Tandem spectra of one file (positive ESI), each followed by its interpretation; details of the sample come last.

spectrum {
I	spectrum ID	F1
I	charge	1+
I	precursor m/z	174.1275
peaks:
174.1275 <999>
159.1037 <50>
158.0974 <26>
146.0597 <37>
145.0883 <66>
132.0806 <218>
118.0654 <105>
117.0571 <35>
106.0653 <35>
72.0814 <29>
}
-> [M+H]+ of C12H15N. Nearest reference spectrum 2,2,4-Trimethyl-1,2-dihydroquinoline, C1=C(C)c2ccccc2NC1(C)C; the fit is partial, so an isomer is as likely. Belongs to Organoheterocyclic compounds > Quinolines and derivatives. RT 5.0 min.
Peak formulas, by exact mass: 174.1275: C12H16N+ precursor; 159.1037: C11H13N+•; 158.0974: C11H12N+ loss of CH4; 145.0883: C10H11N+•; 132.0806: C9H10N+ loss of C3H6; 118.0654: C8H8N+ loss of C4H8

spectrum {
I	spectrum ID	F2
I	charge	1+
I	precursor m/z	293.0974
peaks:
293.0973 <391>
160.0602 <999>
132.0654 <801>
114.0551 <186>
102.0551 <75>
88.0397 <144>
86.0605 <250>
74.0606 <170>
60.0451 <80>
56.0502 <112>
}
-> Neutral formula C10H16N2O8 ([M+H]+); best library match EDTA, SMILES O=C(O)CN(CCN(CC(=O)O)CC(=O)O)CC(=O)O. (Carboxylic acids and derivatives). RT 5.1 min.
Peak formulas, by exact mass: 293.0973: C10H17N2O8+ precursor; 160.0602: C6H10NO4+; 132.0654: C5H10NO3+; 114.0551: C5H8NO2+; 102.0551: C4H8NO2+; 88.0397: C3H6NO2+; 86.0605: C4H8NO+; 74.0606: C3H8NO+; 60.0451: C2H6NO+; 56.0502: C3H6N+

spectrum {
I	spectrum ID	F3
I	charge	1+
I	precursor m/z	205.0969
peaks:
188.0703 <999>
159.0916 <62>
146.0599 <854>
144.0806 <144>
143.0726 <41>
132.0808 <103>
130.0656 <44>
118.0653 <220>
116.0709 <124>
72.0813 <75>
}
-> Tryptophan, C11H12N2O2, [M+H]+, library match (level 2). SMILES NC(Cc1c[nH]c2ccccc12)C(=O)O Alternative with the same formula: O=C(O)CNCc1c[nH]c2ccccc12. Class: Organoheterocyclic compounds / Indoles and derivatives. RT 5.1 min.
Peak formulas, by exact mass: 188.0703: C11H10NO2+ loss of NH3; 159.0916: C10H11N2+ loss of CH2O2; 146.0599: C9H8NO+ loss of C2H5NO; 144.0806: C10H10N+ loss of CH3NO2; 132.0808: C9H10N+ loss of C2H3NO2; 130.0656: C9H8N+ loss of C2H5NO2; 118.0653: C8H8N+ loss of C3H5NO2

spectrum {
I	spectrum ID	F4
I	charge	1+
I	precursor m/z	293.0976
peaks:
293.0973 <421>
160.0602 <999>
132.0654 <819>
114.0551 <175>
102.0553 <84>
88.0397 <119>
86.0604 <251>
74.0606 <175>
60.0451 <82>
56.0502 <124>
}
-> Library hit: EDTA; C10H16N2O8; [M+H]+; O=C(O)CN(CCN(CC(=O)O)CC(=O)O)CC(=O)O. (Carboxylic acids and derivatives). RT 5.2 min.
Peak formulas, by exact mass: 293.0973: C10H17N2O8+ precursor; 160.0602: C6H10NO4+; 132.0654: C5H10NO3+; 114.0551: C5H8NO2+; 102.0553: C4H8NO2+; 88.0397: C3H6NO2+; 86.0604: C4H8NO+; 74.0606: C3H8NO+; 60.0451: C2H6NO+; 56.0502: C3H6N+

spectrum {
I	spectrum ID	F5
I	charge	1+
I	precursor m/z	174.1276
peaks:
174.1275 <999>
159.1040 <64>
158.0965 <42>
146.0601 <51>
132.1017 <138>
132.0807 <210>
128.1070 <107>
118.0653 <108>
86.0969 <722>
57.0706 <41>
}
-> Ion formula C12H16N+; adduct and structure open. Confidence 1.00. RT 5.3 min.
Peak formulas, by exact mass: 174.1275: C12H16N+ precursor; 158.0965: C11H12N+ loss of CH4; 132.0807: C9H10N+ loss of C3H6; 118.0653: C8H8N+ loss of C4H8; 86.0969: C5H12N+ loss of C7H4; 57.0706: C4H9+
Candidates for C12H15N [M+H]+, with the chance of each: 2,2,4-Trimethyl-1,2-dihydroquinoline, CC1=CC(C)(C)Nc2ccccc21 (35%); other (65%)

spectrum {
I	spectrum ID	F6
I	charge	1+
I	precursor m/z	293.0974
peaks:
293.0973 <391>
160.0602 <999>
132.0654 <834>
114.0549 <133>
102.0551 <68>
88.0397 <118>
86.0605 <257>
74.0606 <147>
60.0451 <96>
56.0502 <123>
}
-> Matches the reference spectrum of EDTA. Formula C10H16N2O8, ion [M+H]+, structure O=C(O)CN(CCN(CC(=O)O)CC(=O)O)CC(=O)O. (Organic acids and derivatives / Carboxylic acids and derivatives). RT 5.3 min.
Peak formulas, by exact mass: 293.0973: C10H17N2O8+ precursor; 160.0602: C6H10NO4+; 132.0654: C5H10NO3+; 114.0549: C5H8NO2+; 102.0551: C4H8NO2+; 88.0397: C3H6NO2+; 86.0605: C4H8NO+; 74.0606: C3H8NO+; 60.0451: C2H6NO+; 56.0502: C3H6N+

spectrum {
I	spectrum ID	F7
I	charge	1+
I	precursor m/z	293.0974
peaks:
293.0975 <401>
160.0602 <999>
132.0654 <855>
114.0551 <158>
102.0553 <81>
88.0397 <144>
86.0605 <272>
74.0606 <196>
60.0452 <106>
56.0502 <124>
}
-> [M+H]+ of EDTA (C10H16N2O8); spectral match. O=C(O)CN(CCN(CC(=O)O)CC(=O)O)CC(=O)O Isomers are not excluded. RT 5.4 min.
Peak formulas, by exact mass: 293.0975: C10H17N2O8+ precursor; 160.0602: C6H10NO4+; 132.0654: C5H10NO3+; 114.0551: C5H8NO2+; 102.0553: C4H8NO2+; 88.0397: C3H6NO2+; 86.0605: C4H8NO+; 74.0606: C3H8NO+; 60.0452: C2H6NO+; 56.0502: C3H6N+

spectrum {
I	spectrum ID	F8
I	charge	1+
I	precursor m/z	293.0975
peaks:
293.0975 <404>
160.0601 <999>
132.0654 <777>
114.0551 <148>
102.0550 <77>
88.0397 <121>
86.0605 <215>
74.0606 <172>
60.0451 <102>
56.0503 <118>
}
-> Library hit: EDTA; C10H16N2O8; [M+H]+; C(CN(CC(=O)O)CC(=O)O)N(CC(=O)O)CC(=O)O. Stereochemistry is not determined. RT 5.5 min.
Peak formulas, by exact mass: 293.0975: C10H17N2O8+ precursor; 160.0601: C6H10NO4+; 132.0654: C5H10NO3+; 114.0551: C5H8NO2+; 102.0550: C4H8NO2+; 88.0397: C3H6NO2+; 86.0605: C4H8NO+; 74.0606: C3H8NO+; 60.0451: C2H6NO+; 56.0503: C3H6N+

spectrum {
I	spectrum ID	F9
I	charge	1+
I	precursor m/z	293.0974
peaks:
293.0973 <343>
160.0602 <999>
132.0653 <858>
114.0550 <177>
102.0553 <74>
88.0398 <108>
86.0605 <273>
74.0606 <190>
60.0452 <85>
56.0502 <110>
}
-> Putatively EDTA (C10H16N2O8, [M+H]+): OC(=O)CN(CCN(CC(=O)O)CC(=O)O)CC(=O)O A positional isomer or stereoisomer could give the same spectrum. RT 5.6 min.
Peak formulas, by exact mass: 293.0973: C10H17N2O8+ precursor; 160.0602: C6H10NO4+; 132.0653: C5H10NO3+; 114.0550: C5H8NO2+; 102.0553: C4H8NO2+; 88.0398: C3H6NO2+; 86.0605: C4H8NO+; 74.0606: C3H8NO+; 60.0452: C2H6NO+; 56.0502: C3H6N+

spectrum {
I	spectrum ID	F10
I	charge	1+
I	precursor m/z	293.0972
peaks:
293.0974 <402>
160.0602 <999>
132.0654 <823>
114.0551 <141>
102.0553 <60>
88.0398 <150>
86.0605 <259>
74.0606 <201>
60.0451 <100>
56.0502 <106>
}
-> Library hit: EDTA; C10H16N2O8; [M+H]+; O=C(O)CN(CCN(CC(=O)O)CC(=O)O)CC(=O)O. A positional isomer or stereoisomer could give the same spectrum. Belongs to Organic acids and derivatives > Carboxylic acids and derivatives. RT 5.7 min.
Peak formulas, by exact mass: 293.0974: C10H17N2O8+ precursor; 160.0602: C6H10NO4+; 132.0654: C5H10NO3+; 114.0551: C5H8NO2+; 102.0553: C4H8NO2+; 88.0398: C3H6NO2+; 86.0605: C4H8NO+; 74.0606: C3H8NO+; 60.0451: C2H6NO+; 56.0502: C3H6N+

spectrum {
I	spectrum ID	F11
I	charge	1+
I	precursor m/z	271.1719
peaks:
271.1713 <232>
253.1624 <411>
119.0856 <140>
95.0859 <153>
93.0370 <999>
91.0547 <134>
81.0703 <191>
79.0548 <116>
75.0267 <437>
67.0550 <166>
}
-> Formula only (level 4): ion C15H27O2S+; adduct uncertain. RT 5.7 min.
Peak formulas, by exact mass: 271.1713: C15H27O2S+ precursor; 253.1624: C15H25OS+ loss of H2O; 119.0856: C9H11+; 95.0859: C7H11+; 93.0370: C3H9OS+; 91.0547: C7H7+; 81.0703: C6H9+; 79.0548: C6H7+; 75.0267: C3H7S+; 67.0550: C5H7+

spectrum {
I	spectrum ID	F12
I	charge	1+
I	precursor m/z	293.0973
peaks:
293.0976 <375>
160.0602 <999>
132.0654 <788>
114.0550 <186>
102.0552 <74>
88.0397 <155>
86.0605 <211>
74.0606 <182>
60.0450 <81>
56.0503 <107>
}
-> [M+H]+ of EDTA (C10H16N2O8); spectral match. O=C(O)CN(CCN(CC(=O)O)CC(=O)O)CC(=O)O. Compound class: Carboxylic acids and derivatives. RT 5.8 min.
Peak formulas, by exact mass: 293.0976: C10H17N2O8+ precursor; 160.0602: C6H10NO4+; 132.0654: C5H10NO3+; 114.0550: C5H8NO2+; 102.0552: C4H8NO2+; 88.0397: C3H6NO2+; 86.0605: C4H8NO+; 74.0606: C3H8NO+; 60.0450: C2H6NO+; 56.0503: C3H6N+

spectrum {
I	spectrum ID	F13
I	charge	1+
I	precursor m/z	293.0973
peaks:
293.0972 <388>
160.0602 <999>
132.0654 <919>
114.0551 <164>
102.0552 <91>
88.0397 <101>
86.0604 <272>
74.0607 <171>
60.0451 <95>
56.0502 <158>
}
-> EDTA, C10H16N2O8, [M+H]+, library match (level 2). SMILES O=C(O)CN(CCN(CC(=O)O)CC(=O)O)CC(=O)O. (Carboxylic acids and derivatives). RT 5.9 min.
Peak formulas, by exact mass: 293.0972: C10H17N2O8+ precursor; 160.0602: C6H10NO4+; 132.0654: C5H10NO3+; 114.0551: C5H8NO2+; 102.0552: C4H8NO2+; 88.0397: C3H6NO2+; 86.0604: C4H8NO+; 74.0607: C3H8NO+; 60.0451: C2H6NO+; 56.0502: C3H6N+

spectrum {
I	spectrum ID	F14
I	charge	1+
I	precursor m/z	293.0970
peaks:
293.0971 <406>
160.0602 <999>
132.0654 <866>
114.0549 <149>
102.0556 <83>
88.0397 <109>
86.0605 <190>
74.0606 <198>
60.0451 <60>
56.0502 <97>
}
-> EDTA, C10H16N2O8, [M+H]+, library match (level 2). SMILES O=C(O)CN(CCN(CC(=O)O)CC(=O)O)CC(=O)O A positional isomer or stereoisomer could give the same spectrum. Compound class: Organic acids and derivatives / Carboxylic acids and derivatives. RT 6.0 min.
Peak formulas, by exact mass: 293.0971: C10H17N2O8+ precursor; 160.0602: C6H10NO4+; 132.0654: C5H10NO3+; 114.0549: C5H8NO2+; 102.0556: C4H8NO2+; 88.0397: C3H6NO2+; 86.0605: C4H8NO+; 74.0606: C3H8NO+; 60.0451: C2H6NO+; 56.0502: C3H6N+

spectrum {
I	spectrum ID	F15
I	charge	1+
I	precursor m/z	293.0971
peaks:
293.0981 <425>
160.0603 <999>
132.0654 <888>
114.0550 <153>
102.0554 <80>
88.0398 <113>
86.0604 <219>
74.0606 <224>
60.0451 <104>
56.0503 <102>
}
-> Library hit: EDTA; C10H16N2O8; [M+H]+; O=C(O)CN(CCN(CC(=O)O)CC(=O)O)CC(=O)O. Isomers are not excluded. Compound class: Carboxylic acids and derivatives. RT 6.1 min.
Peak formulas, by exact mass: 293.0981: C10H17N2O8+ precursor; 160.0603: C6H10NO4+; 132.0654: C5H10NO3+; 114.0550: C5H8NO2+; 102.0554: C4H8NO2+; 88.0398: C3H6NO2+; 86.0604: C4H8NO+; 74.0606: C3H8NO+; 60.0451: C2H6NO+; 56.0503: C3H6N+

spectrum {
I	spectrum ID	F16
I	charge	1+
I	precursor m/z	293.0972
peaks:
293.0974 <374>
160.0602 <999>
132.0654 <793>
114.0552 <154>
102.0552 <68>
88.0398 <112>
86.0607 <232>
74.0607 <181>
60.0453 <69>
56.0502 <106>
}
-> Level 2: EDTA | C10H16N2O8 | [M+H]+ | O=C(O)CN(CCN(CC(=O)O)CC(=O)O)CC(=O)O. RT 6.2 min.
Peak formulas, by exact mass: 293.0974: C10H17N2O8+ precursor; 160.0602: C6H10NO4+; 132.0654: C5H10NO3+; 114.0552: C5H8NO2+; 102.0552: C4H8NO2+; 88.0398: C3H6NO2+; 86.0607: C4H8NO+; 74.0607: C3H8NO+; 60.0453: C2H6NO+; 56.0502: C3H6N+

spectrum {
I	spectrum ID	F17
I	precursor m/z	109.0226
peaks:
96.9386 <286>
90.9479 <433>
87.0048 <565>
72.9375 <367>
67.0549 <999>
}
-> Unknown. RT 6.2 min.

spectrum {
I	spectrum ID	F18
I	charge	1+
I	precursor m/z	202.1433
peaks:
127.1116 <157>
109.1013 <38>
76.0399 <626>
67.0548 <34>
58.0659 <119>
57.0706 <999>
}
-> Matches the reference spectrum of Capryloylglycine. Formula C10H19NO3, ion [M+H]+, structure CCCCCCCC(=O)NCC(=O)O. (Organic acids and derivatives / Carboxylic acids and derivatives). RT 6.3 min.
Peak formulas, by exact mass: 127.1116: C8H15O+ loss of C2H5NO2; 109.1013: C8H13+ loss of C2H7NO3; 76.0399: C2H6NO2+; 67.0548: C5H7+; 57.0706: C4H9+

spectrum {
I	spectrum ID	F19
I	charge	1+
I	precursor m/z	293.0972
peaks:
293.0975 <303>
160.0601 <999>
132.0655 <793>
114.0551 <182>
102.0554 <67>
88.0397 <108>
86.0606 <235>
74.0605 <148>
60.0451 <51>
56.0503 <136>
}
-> [M+H]+, C10H16N2O8, O=C(O)CN(CCN(CC(=O)O)CC(=O)O)CC(=O)O, EDTA [level 2]. RT 6.3 min.
Peak formulas, by exact mass: 293.0975: C10H17N2O8+ precursor; 160.0601: C6H10NO4+; 132.0655: C5H10NO3+; 114.0551: C5H8NO2+; 102.0554: C4H8NO2+; 88.0397: C3H6NO2+; 86.0606: C4H8NO+; 74.0605: C3H8NO+; 60.0451: C2H6NO+; 56.0503: C3H6N+

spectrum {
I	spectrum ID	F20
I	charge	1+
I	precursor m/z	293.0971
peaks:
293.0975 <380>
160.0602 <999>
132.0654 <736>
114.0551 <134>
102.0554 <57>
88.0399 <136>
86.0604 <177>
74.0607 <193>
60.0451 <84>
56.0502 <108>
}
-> [M+H]+ of EDTA (C10H16N2O8); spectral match. C(CN(CC(=O)O)CC(=O)O)N(CC(=O)O)CC(=O)O Isomers are not excluded. Class: Organic acids and derivatives > Carboxylic acids and derivatives. RT 6.4 min.
Peak formulas, by exact mass: 293.0975: C10H17N2O8+ precursor; 160.0602: C6H10NO4+; 132.0654: C5H10NO3+; 114.0551: C5H8NO2+; 102.0554: C4H8NO2+; 88.0399: C3H6NO2+; 86.0604: C4H8NO+; 74.0607: C3H8NO+; 60.0451: C2H6NO+; 56.0502: C3H6N+

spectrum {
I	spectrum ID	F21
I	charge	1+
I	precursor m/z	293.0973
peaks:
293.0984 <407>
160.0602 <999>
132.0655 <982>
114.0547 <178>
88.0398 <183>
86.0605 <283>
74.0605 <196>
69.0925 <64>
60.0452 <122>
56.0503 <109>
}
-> Neutral formula C10H16N2O8 ([M+H]+); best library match EDTA, SMILES O=C(O)CN(CCN(CC(=O)O)CC(=O)O)CC(=O)O. RT 6.5 min.
Peak formulas, by exact mass: 293.0984: C10H17N2O8+ precursor; 160.0602: C6H10NO4+; 132.0655: C5H10NO3+; 114.0547: C5H8NO2+; 88.0398: C3H6NO2+; 86.0605: C4H8NO+; 74.0605: C3H8NO+; 60.0452: C2H6NO+; 56.0503: C3H6N+

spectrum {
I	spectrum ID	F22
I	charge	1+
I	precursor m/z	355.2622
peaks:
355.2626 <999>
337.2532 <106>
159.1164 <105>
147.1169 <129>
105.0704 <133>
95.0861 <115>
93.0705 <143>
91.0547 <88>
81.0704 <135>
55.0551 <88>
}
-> Ion formula C24H35O2+; adduct and structure open. Likely class: Steroids and steroid derivatives. Confidence 0.99. RT 6.6 min.
Peak formulas, by exact mass: 355.2626: C24H35O2+ precursor; 337.2532: C24H33O+ loss of H2O; 159.1164: C12H15+; 147.1169: C11H15+; 105.0704: C8H9+; 95.0861: C7H11+; 93.0705: C7H9+; 91.0547: C7H7+; 81.0704: C6H9+; 55.0551: C4H7+

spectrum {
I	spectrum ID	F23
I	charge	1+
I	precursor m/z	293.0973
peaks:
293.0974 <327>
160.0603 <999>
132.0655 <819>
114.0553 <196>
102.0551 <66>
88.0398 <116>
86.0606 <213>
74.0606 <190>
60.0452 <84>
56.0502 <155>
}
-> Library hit: EDTA; C10H16N2O8; [M+H]+; O=C(O)CN(CCN(CC(=O)O)CC(=O)O)CC(=O)O. No standard was run, so an isomer is possible. RT 6.7 min.
Peak formulas, by exact mass: 293.0974: C10H17N2O8+ precursor; 160.0603: C6H10NO4+; 132.0655: C5H10NO3+; 114.0553: C5H8NO2+; 102.0551: C4H8NO2+; 88.0398: C3H6NO2+; 86.0606: C4H8NO+; 74.0606: C3H8NO+; 60.0452: C2H6NO+; 56.0502: C3H6N+

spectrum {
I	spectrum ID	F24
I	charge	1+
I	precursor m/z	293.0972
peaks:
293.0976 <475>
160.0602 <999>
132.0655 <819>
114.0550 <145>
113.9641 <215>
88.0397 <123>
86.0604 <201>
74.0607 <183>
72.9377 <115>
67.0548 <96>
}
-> Best structure, with high confidence: EDTA, O=C(O)CN(CCN(CC(=O)O)CC(=O)O)CC(=O)O (C10H16N2O8, [M+H]+). Likely class: Carboxylic acids and derivatives. Confidence 0.91. RT 6.8 min.
Peak formulas, by exact mass: 293.0976: C10H17N2O8+ precursor; 160.0602: C6H10NO4+; 132.0655: C5H10NO3+; 114.0550: C5H8NO2+; 88.0397: C3H6NO2+; 86.0604: C4H8NO+; 74.0607: C3H8NO+; 67.0548: C5H7+
Candidates for C10H16N2O8 [M+H]+, with the chance of each: EDTA, O=C(O)CN(CCN(CC(=O)O)CC(=O)O)CC(=O)O (91%); other (9%)

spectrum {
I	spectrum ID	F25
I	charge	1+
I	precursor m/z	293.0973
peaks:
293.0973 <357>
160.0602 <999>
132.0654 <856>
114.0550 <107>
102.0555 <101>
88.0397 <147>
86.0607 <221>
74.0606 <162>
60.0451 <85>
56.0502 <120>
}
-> Neutral formula C10H16N2O8 ([M+H]+); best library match EDTA, SMILES O=C(O)CN(CCN(CC(=O)O)CC(=O)O)CC(=O)O. Compound class: Carboxylic acids and derivatives. RT 6.9 min.
Peak formulas, by exact mass: 293.0973: C10H17N2O8+ precursor; 160.0602: C6H10NO4+; 132.0654: C5H10NO3+; 114.0550: C5H8NO2+; 102.0555: C4H8NO2+; 88.0397: C3H6NO2+; 86.0607: C4H8NO+; 74.0606: C3H8NO+; 60.0451: C2H6NO+; 56.0502: C3H6N+

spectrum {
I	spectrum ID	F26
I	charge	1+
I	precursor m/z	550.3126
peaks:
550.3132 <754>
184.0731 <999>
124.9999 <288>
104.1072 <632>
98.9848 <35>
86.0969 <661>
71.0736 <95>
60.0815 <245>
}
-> Ion formula C26H49NO9P+; adduct and structure open. Likely class: Glycerophospholipids. Confidence 0.93. RT 6.9 min.
Peak formulas, by exact mass: 550.3132: C26H49NO9P+ precursor; 184.0731: C5H15NO4P+; 124.9999: C2H6O4P+; 104.1072: C5H14NO+; 86.0969: C5H12N+; 60.0815: C3H10N+

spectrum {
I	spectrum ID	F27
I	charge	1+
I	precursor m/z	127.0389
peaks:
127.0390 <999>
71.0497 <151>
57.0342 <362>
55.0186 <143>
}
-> Ion formula C6H7O3+; adduct and structure open. Likely class: Pyrans. Confidence 1.00. RT 6.9 min.
Peak formulas, by exact mass: 127.0390: C6H7O3+ precursor; 71.0497: C4H7O+ loss of C2O2; 57.0342: C3H5O+ loss of C3H2O2; 55.0186: C3H3O+ loss of C3H4O2

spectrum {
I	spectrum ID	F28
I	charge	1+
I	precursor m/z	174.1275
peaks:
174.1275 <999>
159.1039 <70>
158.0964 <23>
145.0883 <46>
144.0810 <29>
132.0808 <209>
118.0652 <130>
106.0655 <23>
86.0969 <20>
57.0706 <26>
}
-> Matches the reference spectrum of 2,2,4-Trimethyl-1,2-dihydroquinoline. Formula C12H15N, ion [M+H]+, structure CC1=CC(C)(C)Nc2ccccc21. RT 7.0 min.
Peak formulas, by exact mass: 174.1275: C12H16N+ precursor; 159.1039: C11H13N+•; 158.0964: C11H12N+ loss of CH4; 145.0883: C10H11N+•; 144.0810: C10H10N+ loss of C2H6; 132.0808: C9H10N+ loss of C3H6; 118.0652: C8H8N+ loss of C4H8

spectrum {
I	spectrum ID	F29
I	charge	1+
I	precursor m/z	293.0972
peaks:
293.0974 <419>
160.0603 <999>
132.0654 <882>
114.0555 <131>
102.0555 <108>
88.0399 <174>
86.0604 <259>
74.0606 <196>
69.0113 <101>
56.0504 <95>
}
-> EDTA, C10H16N2O8, [M+H]+, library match (level 2). SMILES O=C(O)CN(CCN(CC(=O)O)CC(=O)O)CC(=O)O. RT 7.0 min.
Peak formulas, by exact mass: 293.0974: C10H17N2O8+ precursor; 160.0603: C6H10NO4+; 132.0654: C5H10NO3+; 114.0555: C5H8NO2+; 102.0555: C4H8NO2+; 88.0399: C3H6NO2+; 86.0604: C4H8NO+; 74.0606: C3H8NO+; 56.0504: C3H6N+

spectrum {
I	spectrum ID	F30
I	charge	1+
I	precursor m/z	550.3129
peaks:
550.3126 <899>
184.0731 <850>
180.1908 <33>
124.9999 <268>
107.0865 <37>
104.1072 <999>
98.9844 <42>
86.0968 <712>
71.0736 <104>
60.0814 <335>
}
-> Ion formula C26H49NO9P+; adduct and structure open. Likely class: Glycerophospholipids. Confidence 0.93. RT 7.0 min.
Peak formulas, by exact mass: 550.3126: C26H49NO9P+ precursor; 184.0731: C5H15NO4P+; 124.9999: C2H6O4P+; 104.1072: C5H14NO+; 98.9844: H4O4P+; 86.0968: C5H12N+; 60.0814: C3H10N+

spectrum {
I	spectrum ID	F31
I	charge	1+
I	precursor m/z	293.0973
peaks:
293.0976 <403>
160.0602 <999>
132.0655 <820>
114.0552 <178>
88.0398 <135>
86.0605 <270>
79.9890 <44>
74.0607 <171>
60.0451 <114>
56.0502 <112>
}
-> [M+H]+ of EDTA (C10H16N2O8); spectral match. O=C(O)CN(CCN(CC(=O)O)CC(=O)O)CC(=O)O Isomers are not excluded. RT 7.1 min.
Peak formulas, by exact mass: 293.0976: C10H17N2O8+ precursor; 160.0602: C6H10NO4+; 132.0655: C5H10NO3+; 114.0552: C5H8NO2+; 88.0398: C3H6NO2+; 86.0605: C4H8NO+; 74.0607: C3H8NO+; 60.0451: C2H6NO+; 56.0502: C3H6N+

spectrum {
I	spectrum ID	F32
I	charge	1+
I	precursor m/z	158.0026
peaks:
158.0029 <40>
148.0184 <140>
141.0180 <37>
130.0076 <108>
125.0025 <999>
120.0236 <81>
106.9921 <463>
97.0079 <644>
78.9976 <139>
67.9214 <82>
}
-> No confident match or formula. RT 7.2 min.

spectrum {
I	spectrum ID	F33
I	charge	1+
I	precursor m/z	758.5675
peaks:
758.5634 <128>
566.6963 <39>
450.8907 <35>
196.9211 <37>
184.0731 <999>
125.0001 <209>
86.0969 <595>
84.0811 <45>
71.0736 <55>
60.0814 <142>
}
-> Lipid: PC 34:2 (C42H80NO8P, [M+H]+). Sum composition; the individual chains are not resolved. RT 7.2 min.
Peak formulas, by exact mass: 758.5634: C42H81NO8P+ precursor; 184.0731: C5H15NO4P+; 125.0001: C2H6O4P+; 86.0969: C5H12N+; 84.0811: C5H10N+; 60.0814: C3H10N+

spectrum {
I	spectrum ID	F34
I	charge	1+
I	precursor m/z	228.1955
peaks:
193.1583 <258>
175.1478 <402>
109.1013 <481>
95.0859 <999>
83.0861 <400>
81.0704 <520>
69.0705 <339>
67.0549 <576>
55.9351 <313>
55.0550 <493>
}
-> Ion formula C13H26NO2+; adduct and structure open. Confidence 1.00. RT 7.2 min.
Peak formulas, by exact mass: 193.1583: C13H21O+ loss of H2O + NH3; 175.1478: C13H19+ loss of 2 H2O + NH3; 109.1013: C8H13+; 95.0859: C7H11+; 83.0861: C6H11+; 81.0704: C6H9+; 69.0705: C5H9+; 67.0549: C5H7+; 55.0550: C4H7+

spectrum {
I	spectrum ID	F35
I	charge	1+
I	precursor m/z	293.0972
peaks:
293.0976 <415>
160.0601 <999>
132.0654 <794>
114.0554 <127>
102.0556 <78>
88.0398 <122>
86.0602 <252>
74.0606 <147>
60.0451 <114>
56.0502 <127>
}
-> EDTA, C10H16N2O8, [M+H]+, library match (level 2). SMILES O=C(O)CN(CCN(CC(=O)O)CC(=O)O)CC(=O)O. RT 7.2 min.
Peak formulas, by exact mass: 293.0976: C10H17N2O8+ precursor; 160.0601: C6H10NO4+; 132.0654: C5H10NO3+; 114.0554: C5H8NO2+; 102.0556: C4H8NO2+; 88.0398: C3H6NO2+; 86.0602: C4H8NO+; 74.0606: C3H8NO+; 60.0451: C2H6NO+; 56.0502: C3H6N+

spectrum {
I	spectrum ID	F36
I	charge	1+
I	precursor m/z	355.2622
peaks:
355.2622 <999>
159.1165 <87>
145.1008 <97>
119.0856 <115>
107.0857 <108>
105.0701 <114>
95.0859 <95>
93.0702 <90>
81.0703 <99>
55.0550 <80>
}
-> Ion formula C24H35O2+; adduct and structure open. May be an in-source fragment. Confidence 1.00. RT 7.2 min.
Peak formulas, by exact mass: 355.2622: C24H35O2+ precursor; 159.1165: C12H15+; 145.1008: C11H13+; 119.0856: C9H11+; 107.0857: C8H11+; 105.0701: C8H9+; 95.0859: C7H11+; 93.0702: C7H9+; 81.0703: C6H9+; 55.0550: C4H7+

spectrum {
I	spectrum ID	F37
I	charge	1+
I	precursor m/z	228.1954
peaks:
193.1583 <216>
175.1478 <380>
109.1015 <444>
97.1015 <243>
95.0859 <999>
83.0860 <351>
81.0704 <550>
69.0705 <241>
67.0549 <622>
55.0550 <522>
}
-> Ion formula C13H26NO2+; adduct and structure open. Confidence 1.00. RT 7.3 min.
Peak formulas, by exact mass: 193.1583: C13H21O+ loss of H2O + NH3; 175.1478: C13H19+ loss of 2 H2O + NH3; 109.1015: C8H13+; 97.1015: C7H13+; 95.0859: C7H11+; 83.0860: C6H11+; 81.0704: C6H9+; 69.0705: C5H9+; 67.0549: C5H7+; 55.0550: C4H7+

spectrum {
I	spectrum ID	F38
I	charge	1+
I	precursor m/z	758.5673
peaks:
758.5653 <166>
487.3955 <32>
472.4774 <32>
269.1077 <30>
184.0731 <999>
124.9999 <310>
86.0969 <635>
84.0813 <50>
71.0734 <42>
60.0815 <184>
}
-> [M+H]+ of PC 34:2, C42H80NO8P (rule-based lipid annotation). RT 7.4 min.
Peak formulas, by exact mass: 758.5653: C42H81NO8P+ precursor; 184.0731: C5H15NO4P+; 124.9999: C2H6O4P+; 86.0969: C5H12N+; 84.0813: C5H10N+; 60.0815: C3H10N+

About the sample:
Acquired on: Q Exactive
Preparation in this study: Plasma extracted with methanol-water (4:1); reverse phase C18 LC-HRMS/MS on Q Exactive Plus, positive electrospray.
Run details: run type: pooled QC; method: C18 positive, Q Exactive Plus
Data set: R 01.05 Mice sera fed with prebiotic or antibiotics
Keywords: C57Bl/6, Mice, plasma
